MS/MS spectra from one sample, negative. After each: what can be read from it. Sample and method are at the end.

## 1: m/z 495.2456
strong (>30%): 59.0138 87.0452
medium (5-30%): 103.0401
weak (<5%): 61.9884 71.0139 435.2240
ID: Peaks explained: 103.0401 C4H7O3-, 87.0452 C4H7O2-, 59.0138 C2H3O2-. Ion formula C22H39O12-; adduct and structure open. (p = 0.99). Energy setting: 27.5.

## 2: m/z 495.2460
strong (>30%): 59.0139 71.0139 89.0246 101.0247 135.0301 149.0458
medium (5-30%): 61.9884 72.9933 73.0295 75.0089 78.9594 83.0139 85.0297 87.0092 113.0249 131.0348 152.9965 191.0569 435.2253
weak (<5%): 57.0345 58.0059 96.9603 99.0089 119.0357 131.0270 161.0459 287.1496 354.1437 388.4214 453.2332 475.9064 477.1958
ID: Assigned ions: 135.0301 C4H7O5-, 59.0139 C2H3O2-. Ion formula C22H39O12-; adduct and structure open. (p = 1.00). Energy setting: 27.5.

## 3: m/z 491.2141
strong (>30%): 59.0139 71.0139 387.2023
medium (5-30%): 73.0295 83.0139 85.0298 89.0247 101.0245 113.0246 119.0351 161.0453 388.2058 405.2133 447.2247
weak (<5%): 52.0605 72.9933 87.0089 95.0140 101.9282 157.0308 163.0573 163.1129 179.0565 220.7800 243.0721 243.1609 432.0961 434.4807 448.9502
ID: Fragment formulas: 387.2023 C19H31O8-, 59.0139 C2H3O2-. C22H35O12-; most likely C22H36O12 as [M-H]-. No structure assigned. (p = 0.93). Energy setting: 27.5.

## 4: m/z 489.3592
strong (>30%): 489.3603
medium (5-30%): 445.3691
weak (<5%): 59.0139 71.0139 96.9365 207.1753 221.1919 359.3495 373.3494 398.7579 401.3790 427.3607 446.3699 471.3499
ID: Fragment formulas: 471.3499 C30H47O4-, 445.3691 C29H49O3-, 71.0139 C3H3O2-, 59.0139 C2H3O2-. Ion formula C30H49O5-; adduct and structure open. (p = 1.00). Energy setting: 27.5.

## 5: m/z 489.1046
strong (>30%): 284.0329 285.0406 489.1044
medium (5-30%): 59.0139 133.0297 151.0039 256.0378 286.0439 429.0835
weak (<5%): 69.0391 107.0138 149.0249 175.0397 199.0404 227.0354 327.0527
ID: Assigned ions: 429.0835 C21H17O10-, 285.0406 C15H9O6-, 133.0297 C8H5O2-, 59.0139 C2H3O2-. Ion formula C23H21O12-; adduct and structure open. Class: Flavonoids. (p = 1.00). Energy setting: 27.5.

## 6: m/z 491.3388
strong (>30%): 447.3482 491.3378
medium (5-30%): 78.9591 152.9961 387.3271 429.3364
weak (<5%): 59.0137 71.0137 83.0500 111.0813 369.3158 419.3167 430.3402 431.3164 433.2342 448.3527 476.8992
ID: Fragment formulas: 447.3482 C28H47O4-, 387.3271 C26H43O2-, 59.0137 C2H3O2-. Ion formula C29H47O6-; adduct and structure open. (p = 0.94). Energy setting: 27.5.

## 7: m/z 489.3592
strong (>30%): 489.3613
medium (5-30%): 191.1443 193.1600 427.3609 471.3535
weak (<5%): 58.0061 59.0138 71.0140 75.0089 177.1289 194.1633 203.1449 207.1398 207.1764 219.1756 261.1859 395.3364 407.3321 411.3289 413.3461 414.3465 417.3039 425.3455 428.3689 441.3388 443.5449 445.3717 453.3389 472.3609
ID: Assigned ions: 193.1600 C13H21O-, 191.1443 C13H19O-. Ion formula C30H49O5-; adduct and structure open. (p = 1.00). Energy setting: 27.5.

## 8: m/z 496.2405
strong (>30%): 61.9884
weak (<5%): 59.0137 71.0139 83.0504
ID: No confident match or formula. Energy setting: 27.5.

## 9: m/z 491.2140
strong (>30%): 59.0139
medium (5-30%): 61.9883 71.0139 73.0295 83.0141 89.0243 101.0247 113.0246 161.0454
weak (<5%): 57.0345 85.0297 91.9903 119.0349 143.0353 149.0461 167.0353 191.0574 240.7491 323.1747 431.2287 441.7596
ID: Main product ions: 101.0247 C4H5O3-, 89.0243 C3H5O3-, 71.0139 C3H3O2-, 59.0139 C2H3O2-. C22H35O12-; most likely C22H36O12 as [M-H]-. No structure assigned. (p = 0.93). Energy setting: 27.5.

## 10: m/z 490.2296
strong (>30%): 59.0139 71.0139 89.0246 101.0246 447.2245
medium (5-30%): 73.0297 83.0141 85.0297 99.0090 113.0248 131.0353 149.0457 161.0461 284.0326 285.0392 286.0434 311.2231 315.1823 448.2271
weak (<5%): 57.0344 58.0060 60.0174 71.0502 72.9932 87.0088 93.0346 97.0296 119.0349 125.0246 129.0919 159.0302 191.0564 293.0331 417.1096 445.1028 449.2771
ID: Assigned ions: 447.2245 C21H35O10-, 315.1823 C16H27O6-, 101.0246 C4H5O3-, 89.0246 C3H5O3-, 71.0139 C3H3O2-, 59.0139 C2H3O2-. Best ion formula, uncertain: C22H36NO11-. (p = 0.53). Energy setting: 27.5.

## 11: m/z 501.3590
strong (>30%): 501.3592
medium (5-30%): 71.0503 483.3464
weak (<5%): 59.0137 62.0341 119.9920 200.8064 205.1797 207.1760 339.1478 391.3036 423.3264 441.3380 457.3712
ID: Peaks explained: 457.3712 C30H49O3-, 71.0503 C4H7O-. Ion formula C31H49O5-; adduct and structure open. (p = 0.99). Energy setting: 27.5.

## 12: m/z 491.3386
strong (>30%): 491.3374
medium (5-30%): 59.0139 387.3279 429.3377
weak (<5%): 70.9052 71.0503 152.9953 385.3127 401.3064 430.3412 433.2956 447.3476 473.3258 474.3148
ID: Peaks explained: 429.3377 C28H45O3-, 387.3279 C26H43O2-, 59.0139 C2H3O2-. C29H47O6-; most likely C29H48O6 as [M-H]-. No structure assigned. Class: Steroids and steroid derivatives. (p = 0.97). Energy setting: 27.5.

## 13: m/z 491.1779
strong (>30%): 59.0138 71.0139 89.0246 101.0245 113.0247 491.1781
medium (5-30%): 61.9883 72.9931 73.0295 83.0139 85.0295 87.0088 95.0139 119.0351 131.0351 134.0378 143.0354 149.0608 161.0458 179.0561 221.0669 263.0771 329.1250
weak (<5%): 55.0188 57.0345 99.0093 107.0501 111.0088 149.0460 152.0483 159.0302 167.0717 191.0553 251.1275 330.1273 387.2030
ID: Fragment formulas: 89.0246 C3H5O3-, 71.0139 C3H3O2-, 59.0138 C2H3O2-. Ion formula C21H31O13-; adduct and structure open. (p = 1.00). Energy setting: 27.5.

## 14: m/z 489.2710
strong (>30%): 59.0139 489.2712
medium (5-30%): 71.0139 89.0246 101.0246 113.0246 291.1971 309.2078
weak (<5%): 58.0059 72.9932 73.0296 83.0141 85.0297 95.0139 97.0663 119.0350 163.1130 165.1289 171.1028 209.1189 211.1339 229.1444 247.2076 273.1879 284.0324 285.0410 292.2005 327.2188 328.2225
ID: Assigned ions: 309.2078 C18H29O4-, 291.1971 C18H27O3-, 101.0246 C4H5O3-, 89.0246 C3H5O3-, 71.0139 C3H3O2-, 59.0139 C2H3O2-. C24H41O10-; most likely C24H42O10 as [M-H]-. No structure assigned. (p = 0.98). Energy setting: 27.5.
Possible structures for C24H42O10 [M-H]- (probability): 0.12 CCC=CCC(OC1OC(CO)C(O)C(O)C1O)C(O)C=CC(O)CCCCCCCC(=O)O (in silico); 0.88 not listed

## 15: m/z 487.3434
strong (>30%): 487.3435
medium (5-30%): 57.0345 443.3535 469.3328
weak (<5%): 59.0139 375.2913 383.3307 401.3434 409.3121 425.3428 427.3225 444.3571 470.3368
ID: Peaks explained: 469.3328 C30H45O4-, 443.3535 C29H47O3-, 427.3225 C28H43O3-, 409.3121 C28H41O2-, 59.0139 C2H3O2-, 57.0345 C3H5O-. Ion formula C30H47O5-; adduct and structure open. (p = 1.00). Energy setting: 27.5.

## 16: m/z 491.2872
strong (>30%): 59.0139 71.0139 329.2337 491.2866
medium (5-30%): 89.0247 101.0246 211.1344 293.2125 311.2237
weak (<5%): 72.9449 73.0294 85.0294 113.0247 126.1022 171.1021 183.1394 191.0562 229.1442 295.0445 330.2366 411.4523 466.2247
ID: Fragments: 329.2337 C18H33O5-, 311.2237 C18H31O4-, 211.1344 C12H19O3-, 89.0247 C3H5O3-, 71.0139 C3H3O2-, 59.0139 C2H3O2-. C24H43O10-; most likely C24H44O10 as [M-H]-. No structure assigned. Class: Fatty Acyls. (p = 0.98). Energy setting: 27.5.

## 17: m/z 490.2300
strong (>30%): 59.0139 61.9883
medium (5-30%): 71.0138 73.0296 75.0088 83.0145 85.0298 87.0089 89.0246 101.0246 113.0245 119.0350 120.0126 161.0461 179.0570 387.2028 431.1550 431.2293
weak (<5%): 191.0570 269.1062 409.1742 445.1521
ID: Best ion formula, uncertain: C22H36NO11-. (p = 0.80). Energy setting: 27.5.

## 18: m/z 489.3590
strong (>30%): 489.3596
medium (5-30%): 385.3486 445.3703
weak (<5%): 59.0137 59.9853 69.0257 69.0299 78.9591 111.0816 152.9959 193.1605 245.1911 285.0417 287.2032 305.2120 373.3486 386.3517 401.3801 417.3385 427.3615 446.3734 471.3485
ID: Ion formula C30H49O5-; adduct and structure open. (p = 0.99). Energy setting: 27.5.

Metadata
Organism listed for the study: Platycodon grandiflorus
Acquired on: Q Exactive
Dataset: Reference metabolome of Platycodon grandiflorus, several tissues, redundant spectra removed
